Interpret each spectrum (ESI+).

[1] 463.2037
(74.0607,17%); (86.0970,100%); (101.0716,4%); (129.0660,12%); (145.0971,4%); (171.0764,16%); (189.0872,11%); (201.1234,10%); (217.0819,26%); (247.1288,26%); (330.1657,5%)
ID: Likely formula C18H30N4O10 ([M+H]+, ion C18H31N4O10+). Class: Polypeptides. (p = 0.94). Observed at 6.3 min.
Chance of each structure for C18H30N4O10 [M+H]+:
Asp-Leu-Thr-Asp, CC(C)CC(NC(=O)C(N)CC(=O)O)C(=O)NC(C(=O)NC(CC(=O)O)C(=O)O)C(C)O, p=12%
CC(C)CC(N)C(=O)NC(CC(=O)O)C(=O)NC(C(=O)NC(CC(=O)O)C(=O)O)C(C)O (in silico), p=9%
other, p=79%
Peak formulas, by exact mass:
m/z 74.0607 C3H8NO+
m/z 86.0970 C5H12N+
m/z 101.0716 C4H9N2O+
m/z 129.0660 C5H9N2O2+
m/z 145.0971 C6H13N2O2+
m/z 171.0764 C7H11N2O3+
m/z 189.0872 C7H13N2O4+
m/z 201.1234 C9H17N2O3+
m/z 217.0819 C8H13N2O5+
m/z 247.1288 C10H19N2O5+
m/z 330.1657 C14H24N3O6+

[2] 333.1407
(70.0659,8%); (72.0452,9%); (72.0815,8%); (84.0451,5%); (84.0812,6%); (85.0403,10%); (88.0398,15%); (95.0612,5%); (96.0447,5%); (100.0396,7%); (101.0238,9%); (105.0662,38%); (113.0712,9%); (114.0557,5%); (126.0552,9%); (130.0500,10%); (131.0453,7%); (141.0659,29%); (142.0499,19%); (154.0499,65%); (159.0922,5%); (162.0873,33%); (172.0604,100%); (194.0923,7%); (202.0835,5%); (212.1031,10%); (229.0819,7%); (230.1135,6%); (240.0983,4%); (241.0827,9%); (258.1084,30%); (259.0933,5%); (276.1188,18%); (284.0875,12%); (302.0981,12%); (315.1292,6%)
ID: Likely formula C12H20N4O7 ([M+H]+, ion C12H21N4O7+). (p = 0.94). Observed at 6.8 min.
Peak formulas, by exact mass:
m/z 70.0659 C4H8N+
m/z 72.0452 C3H6NO+
m/z 72.0815 C4H10N+
m/z 84.0451 C4H6NO+
m/z 84.0812 C5H10N+
m/z 85.0403 C3H5N2O+
m/z 88.0398 C3H6NO2+
m/z 95.0612 C5H7N2+
m/z 96.0447 C5H6NO+
m/z 100.0396 C4H6NO2+
m/z 101.0238 C4H5O3+
m/z 105.0662 C3H9N2O2+
m/z 113.0712 C5H9N2O+
m/z 114.0557 C5H8NO2+
m/z 126.0552 C6H8NO2+
m/z 130.0500 C5H8NO3+
m/z 131.0453 C4H7N2O3+
m/z 141.0659 C6H9N2O2+
m/z 142.0499 C6H8NO3+
m/z 154.0499 C7H8NO3+
m/z 159.0922 C10H11N2+
m/z 162.0873 C5H12N3O3+
m/z 172.0604 C7H10NO4+
m/z 194.0923 C9H12N3O2+
m/z 202.0835 C7H12N3O4+
m/z 212.1031 C9H14N3O3+
m/z 229.0819 C9H13N2O5+
m/z 230.1135 C9H16N3O4+
m/z 240.0983 C10H14N3O4+ loss of C2H7NO3
m/z 241.0827 C10H13N2O5+ loss of C2H8N2O2
m/z 258.1084 C10H16N3O5+ loss of C2H5NO2
m/z 259.0933 C10H15N2O6+ loss of C2H6N2O
m/z 276.1188 C10H18N3O6+ loss of C2H3NO
m/z 284.0875 C11H14N3O6+ loss of CH7NO
m/z 302.0981 C11H16N3O7+ loss of CH5N

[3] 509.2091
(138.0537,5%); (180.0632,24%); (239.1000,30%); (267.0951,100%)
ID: Not annotated. Observed at 6.3 min.

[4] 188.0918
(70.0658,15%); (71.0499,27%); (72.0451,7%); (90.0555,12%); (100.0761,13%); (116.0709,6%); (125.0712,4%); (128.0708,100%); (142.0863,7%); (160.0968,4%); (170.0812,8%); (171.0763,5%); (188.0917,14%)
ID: Level 3: related to the [M+H]+ ion of 4,6-dioxoheptanoic acid, CC(=O)CC(=O)CCC(=O)O, with +CH3N (+29.0265 Da). Ion C8H14NO4+, neutral C8H13NO4. The formula is firmer than the structure. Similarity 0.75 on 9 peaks. Observed at 6.4 min.
Peak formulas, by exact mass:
m/z 70.0658 C4H8N+
m/z 71.0499 C4H7O+
m/z 72.0451 C3H6NO+
m/z 100.0761 C5H10NO+ loss of C3H4O3
m/z 128.0708 C6H10NO2+ loss of C2H4O2
m/z 142.0863 C7H12NO2+ loss of CH2O2
m/z 188.0917 precursor

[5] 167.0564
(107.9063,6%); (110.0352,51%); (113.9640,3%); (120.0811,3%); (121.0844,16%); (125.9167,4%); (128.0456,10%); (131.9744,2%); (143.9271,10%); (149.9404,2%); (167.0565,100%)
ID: Likely formula C6H6N4O2 ([M+H]+, ion C6H7N4O2+). (p = 0.94). Observed at 6.1 min.
Chance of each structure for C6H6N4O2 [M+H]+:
1-Methylxanthine, Cn1c(=O)[nH]c2nc[nH]c2c1=O, p=47%
3-imino-5-methylpyrrolo[3,4-c]pyrazole-4,6-diol, Cn1c(O)c2c(c1O)C(=N)N=N2, p=7%
other, p=46%
Peak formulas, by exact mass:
m/z 110.0352 C4H4N3O+ loss of C2H3NO
m/z 128.0456 C4H6N3O2+ loss of C2HN
m/z 167.0565 precursor

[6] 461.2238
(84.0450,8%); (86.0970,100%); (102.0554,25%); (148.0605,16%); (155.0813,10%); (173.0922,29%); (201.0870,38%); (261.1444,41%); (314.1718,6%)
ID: Likely formula C19H32N4O9 ([M+H]+, ion C19H33N4O9+). (p = 1.00). Observed at 6.5 min.
Peak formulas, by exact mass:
m/z 84.0450 C4H6NO+
m/z 86.0970 C5H12N+
m/z 102.0554 C4H8NO2+
m/z 148.0605 C5H10NO4+
m/z 155.0813 C7H11N2O2+
m/z 173.0922 C7H13N2O3+
m/z 201.0870 C8H13N2O4+
m/z 261.1444 C11H21N2O5+
m/z 314.1718 C14H24N3O5+

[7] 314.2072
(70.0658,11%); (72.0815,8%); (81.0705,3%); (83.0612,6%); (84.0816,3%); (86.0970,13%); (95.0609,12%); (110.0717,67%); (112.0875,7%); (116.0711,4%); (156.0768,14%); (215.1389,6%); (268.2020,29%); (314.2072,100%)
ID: Level 3: related to the [M+H]+ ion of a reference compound, CCCCCCCCC(=O)NC(Cc1c[nH]cn1)C(=O)O, with +H2O (+18.0106 Da). That gives C15H28N3O4+. Probably water added: a hydrated form, or a less dehydrated ion of the same compound; the site is not known. The link is tentative. Observed at 6.5 min.
Peak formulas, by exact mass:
m/z 70.0658 C4H8N+
m/z 72.0815 C4H10N+
m/z 81.0705 C6H9+
m/z 83.0612 C4H7N2+
m/z 84.0816 C5H10N+
m/z 86.0970 C5H12N+
m/z 95.0609 C5H7N2+
m/z 110.0717 C5H8N3+
m/z 112.0875 C5H10N3+
m/z 116.0711 C5H10NO2+
m/z 156.0768 C6H10N3O2+
m/z 268.2020 C14H26N3O2+ loss of CH2O2
m/z 314.2072 precursor

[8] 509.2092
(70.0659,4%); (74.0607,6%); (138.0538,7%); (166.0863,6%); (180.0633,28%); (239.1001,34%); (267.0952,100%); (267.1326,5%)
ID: No annotation. Observed at 6.4 min.

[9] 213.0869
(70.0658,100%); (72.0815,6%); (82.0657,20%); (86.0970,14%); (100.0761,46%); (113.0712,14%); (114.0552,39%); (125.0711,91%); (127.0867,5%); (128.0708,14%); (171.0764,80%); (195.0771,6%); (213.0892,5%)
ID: Likely formula C9H12N2O4 ([M+H]+, ion C9H13N2O4+). (p = 0.75). Observed at 6.1 min.
Peak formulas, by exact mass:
m/z 70.0658 C4H8N+
m/z 72.0815 C4H10N+
m/z 82.0657 C5H8N+
m/z 100.0761 C5H10NO+
m/z 113.0712 C5H9N2O+
m/z 114.0552 C5H8NO2+ loss of C4H5NO2
m/z 125.0711 C6H9N2O+ loss of C3H4O3
m/z 127.0867 C6H11N2O+ loss of C3H2O3
m/z 128.0708 C6H10NO2+ loss of C3H3NO2
m/z 171.0764 C7H11N2O3+ loss of C2H2O
m/z 195.0771 C9H11N2O3+ loss of H2O
m/z 213.0892 precursor

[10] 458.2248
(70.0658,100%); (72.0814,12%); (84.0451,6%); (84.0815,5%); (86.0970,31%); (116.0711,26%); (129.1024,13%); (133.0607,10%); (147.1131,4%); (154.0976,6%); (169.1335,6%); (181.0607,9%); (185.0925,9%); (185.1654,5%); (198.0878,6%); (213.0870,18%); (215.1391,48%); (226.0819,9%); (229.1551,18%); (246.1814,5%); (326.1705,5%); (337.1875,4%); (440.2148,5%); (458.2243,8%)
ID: Likely formula C19H31N5O8 ([M+H]+, ion C19H32N5O8+). (p = 0.98). Observed at 6.3 min.
Chance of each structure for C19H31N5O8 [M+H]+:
CC(C)C(NC(=O)C1CCCN1C(=O)C(CC(=O)O)NC(=O)C(N)CCC(N)=O)C(=O)O (in silico), p=11%
other, p=89%
Peak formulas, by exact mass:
m/z 70.0658 C4H8N+
m/z 72.0814 C4H10N+
m/z 84.0451 C4H6NO+
m/z 84.0815 C5H10N+
m/z 86.0970 C5H12N+
m/z 116.0711 C5H10NO2+
m/z 129.1024 C6H13N2O+
m/z 133.0607 C4H9N2O3+
m/z 147.1131 C6H15N2O2+
m/z 154.0976 C7H12N3O+
m/z 169.1335 C9H17N2O+
m/z 181.0607 C8H9N2O3+
m/z 185.0925 C8H13N2O3+
m/z 185.1654 C10H21N2O+
m/z 198.0878 C8H12N3O3+
m/z 213.0870 C9H13N2O4+
m/z 215.1391 C10H19N2O3+
m/z 226.0819 C9H12N3O4+
m/z 229.1551 C11H21N2O3+
m/z 246.1814 C11H24N3O3+
m/z 440.2148 C19H30N5O7+ loss of H2O
m/z 458.2243 precursor

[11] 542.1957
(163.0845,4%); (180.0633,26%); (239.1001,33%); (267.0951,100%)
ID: No confident match or formula. Observed at 6.1 min.

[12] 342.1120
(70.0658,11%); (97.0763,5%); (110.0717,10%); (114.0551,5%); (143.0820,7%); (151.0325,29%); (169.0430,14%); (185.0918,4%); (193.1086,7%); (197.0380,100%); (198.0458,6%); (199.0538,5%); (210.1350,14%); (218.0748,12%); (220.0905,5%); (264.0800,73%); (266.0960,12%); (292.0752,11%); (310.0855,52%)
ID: Likely formula C14H19N3O5S ([M+H]+, ion C14H20N3O5S+). (p = 0.94). Observed at 6.5 min.
Peak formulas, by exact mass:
m/z 70.0658 C4H8N+
m/z 97.0763 C5H9N2+
m/z 110.0717 C5H8N3+
m/z 114.0551 C5H8NO2+
m/z 143.0820 C6H11N2O2+
m/z 151.0325 C7H7N2S+
m/z 169.0430 C7H9N2OS+
m/z 185.0918 C8H13N2O3+
m/z 197.0380 C8H9N2O2S+
m/z 199.0538 C8H11N2O2S+
m/z 218.0748 C11H12N3S+
m/z 220.0905 C11H14N3S+
m/z 264.0800 C12H14N3O2S+ loss of C2H6O3
m/z 266.0960 C12H16N3O2S+ loss of C2H4O3
m/z 292.0752 C13H14N3O3S+ loss of CH6O2
m/z 310.0855 C13H16N3O4S+ loss of CH4O

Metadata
Source: Streptomyces clavuligerus
Acquired on: Q Exactive
Genotype: nocE overexpression
Extract: methanol
Study: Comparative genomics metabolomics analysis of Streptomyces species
